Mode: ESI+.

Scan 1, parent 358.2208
69.070 156 (C5H9+); 86.060 473 (C4H8NO+); 98.096 134 (C6H12N+); 101.060 93 (C5H9O2+); 111.044 106 (C6H7O2+); 115.075 63 (C6H11O2+); 116.107 621 (C6H14NO+); 142.086 152 (C7H12NO2+); 154.086 106 (C8H12NO2+); 155.070 61 (C8H11O3+); 158.118 58 (C8H16NO2+); 172.097 87 (C8H14NO3+); 173.081 168 (C8H13O4+); 194.154 67 (C12H20NO+); 208.133 84 (C12H18NO2+); 212.164 893 (C12H22NO2+); 226.143 604 (C12H20NO3+); 230.175 408 (C12H24NO3+); 244.154 1000 (C12H22NO4+); 298.201 128 (C16H28NO4+ (C2H4O2 lost)); 340.211 184 (C18H30NO5+ (H2O lost)); 358.223 161 (precursor)
Ion formula probably C18H32NO6+. Elutes at 3.5 min.

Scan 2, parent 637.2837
140.071 227 (C7H10NO2+); 148.076 170 (C9H10NO+); 164.071 212 (C9H10NO2+); 166.086 516 (C9H12NO2+); 174.055 65 (C10H8NO2+); 261.123 80 (C14H17N2O3+); 285.123 45 (C16H17N2O3+); 287.139 179 (C16H19N2O3+); 289.152 49; 297.123 62 (C17H17N2O3+); 305.151 60; 307.164 76 (C16H23N2O4+); 311.138 1000 (C18H19N2O3+); 312.146 220 (C18H20N2O3+•); 313.117 125 (C17H17N2O4+); 313.154 341 (C18H21N2O3+); 337.118 375 (C19H17N2O4+); 338.126 138 (C19H18N2O4+•); 339.133 252 (C19H19N2O4+); 385.139 154 (C20H21N2O6+); 452.217 987 (C25H30N3O5+); 478.197 250 (C26H28N3O6+)
Likely formula C33H40N4O9 ([M+H]+, ion C33H41N4O9+). Elutes at 3.5 min.
Candidates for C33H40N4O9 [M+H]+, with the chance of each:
  CC1=C(CCC(=O)O)C(=Cc2[nH]c(CC3NC(=O)C(C(O)CO)=C3C)c(C)c2CCC(=O)O)N=C1C=C1NC(=O)C(C)=C1CCO (in silico): 6%
  Cc1c(C=O)[nH]c(Cc2[nH]c3c(c2C)C(=O)C(C(=O)O)C3c2[nH]c(CC3NC(=O)C(CO)C3C)c(C)c2CCC(=O)O)c1CCO (in silico): 4%
  other: 90%

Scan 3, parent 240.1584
55.055 41 (C4H7+); 69.034 13; 69.070 12 (C5H9+); 70.065 286 (C4H8N+); 81.070 16 (C6H9+); 83.085 33 (C6H11+); 84.960 12; 89.060 18; 97.101 163 (C7H13+); 107.085 25 (C8H11+); 116.071 1000 (C5H10NO2+); 121.064 11; 124.076 29; 125.096 119 (C8H13O+); 139.075 29; 167.070 33; 184.096 10; 194.117 47; 194.154 38 (C12H20NO+ (CH2O2 lost)); 217.050 19; 222.113 15; 240.159 438 (precursor)
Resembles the [M+H-H2O]+ spectrum of 3-hydroxylauroyl proline (CCCCCCCCCC(O)CC(=O)N1CCCC1C(=O)O, m/z 296.2220); the precursor differs by -C4H8. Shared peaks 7, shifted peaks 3. Ion formula C13H22NO3+. The formula is firmer than the structure. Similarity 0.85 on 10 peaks. Elutes at 3.5 min.

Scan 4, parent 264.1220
70.065 489 (C4H8N+); 81.070 12; 107.049 295 (C7H7O+); 107.085 10; 116.071 1000 (C5H10NO2+); 121.065 12; 131.002 21; 144.081 11; 149.012 84; 172.076 51 (C11H10NO+ (C3H8O3 lost)); 179.016 45; 188.071 10; 202.086 12; 204.102 26; 218.081 92 (C12H12NO3+ (C2H6O lost)); 218.116 60; 223.048 56; 228.102 27; 246.112 204 (C14H16NO3+ (H2O lost)); 264.123 106 (precursor)
Likely formula C14H17NO4 ([M+H]+, ion C14H18NO4+). Likely class: Carboxylic acids and derivatives. Elutes at 3.5 min.
Candidates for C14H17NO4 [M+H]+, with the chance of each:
  O=C(O)C1CCCN1C(=O)CCc1ccc(O)cc1 (in silico): 19%
  other: 81%

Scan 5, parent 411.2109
81.070 11; 111.055 201 (C5H7N2O+); 149.060 12; 157.061 1000 (C6H9N2O3+); 173.133 10; 219.138 12; 365.207 22; 411.216 144 (precursor)
Best formula C20H30N2O7 as [M+H]+; not identified further. Elutes at 3.5 min.

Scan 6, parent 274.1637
81.070 19; 86.060 1000 (C4H8NO+); 87.044 32; 97.101 49 (C7H13+); 104.070 58 (C4H10NO2+); 107.086 15; 125.096 75 (C8H13O+); 131.086 14; 145.101 14; 153.091 31; 189.112 55 (C9H17O4+ (C4H7NO lost)); 228.027 13; 229.086 29; 238.180 110; 256.190 175; 257.175 25
Likely formula C13H23NO5 ([M+H]+, ion C13H24NO5+). Likely class: Carboxylic acids and derivatives. Elutes at 3.6 min.
Candidates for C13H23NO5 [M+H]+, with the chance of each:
  9-(3-carboxypropylamino)-9-oxononanoic acid, O=C(O)CCCCCCCC(=O)NCCCC(=O)O (in silico): 16%
  other: 84%

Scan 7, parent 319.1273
124.076 21; 136.039 28; 138.091 120 (C8H12NO+); 154.050 61 (C7H8NO3+); 164.034 43 (C8H6NO3+); 176.034 19; 182.045 269 (C8H8NO4+); 196.096 25; 214.123 38; 229.133 510 (C14H17N2O+ (C2H2O4 lost)); 255.113 81 (C15H15N2O2+ (CH2O2 + H2O lost)); 257.128 1000 (C15H17N2O2+ (CH2O3 lost)); 258.112 53 (C15H16NO3+ (CH3NO2 lost)); 272.079 24; 273.123 227 (C15H17N2O3+ (CH2O2 lost)); 283.107 164 (C16H15N2O3+ (2 H2O lost)); 284.091 347 (C16H14NO4+ (H2O + NH3 lost)); 290.089 23; 291.133 63 (C15H19N2O4+ (CO lost)); 301.118 614 (C16H17N2O4+ (H2O lost)); 301.149 23; 319.129 886 (precursor)
The ion is C16H19N2O5+. Elutes at 3.6 min.

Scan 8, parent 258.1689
55.055 21 (C4H7+); 70.065 373 (C4H8N+); 81.070 19 (C6H9+); 83.085 18 (C6H11+); 95.085 12 (C7H11+); 97.101 78 (C7H13+); 104.107 11; 107.086 27 (C8H11+); 111.080 34; 116.071 1000 (C5H10NO2+); 123.080 12; 125.096 52 (C8H13O+); 133.101 11; 149.012 39; 184.988 22; 194.154 29 (C12H20NO+ (CH2O2 + H2O lost)); 203.106 17; 212.164 35 (C12H22NO2+ (CH2O2 lost)); 221.117 15; 223.049 18; 240.159 188 (C13H22NO3+ (H2O lost)); 258.170 59 (precursor)
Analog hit: 3-hydroxynonanoyl proline | CCCCCCC(O)CC(=O)N1CCCC1C(=O)O | [M+H]+ | delta -14.0157 | -CH2. (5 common, 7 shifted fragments) Ion C13H24NO4+, neutral C13H23NO4. Probably one CH2 fewer (demethylated form or lower homolog); the site is not known. The formula is firmer than the structure. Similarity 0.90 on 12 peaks. Elutes at 3.6 min.

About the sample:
Sample origin: Gorilla gorilla
Mass spectrometer: Q Exactive
Study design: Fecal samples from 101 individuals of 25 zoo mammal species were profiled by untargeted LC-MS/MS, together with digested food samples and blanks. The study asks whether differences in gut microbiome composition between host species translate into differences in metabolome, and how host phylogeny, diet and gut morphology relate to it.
Material: feces
Method: LC-MS/MS, Q Exactive, DDA
Extract: 50% methanol
Study: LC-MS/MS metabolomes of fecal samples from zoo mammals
Tags: Feces
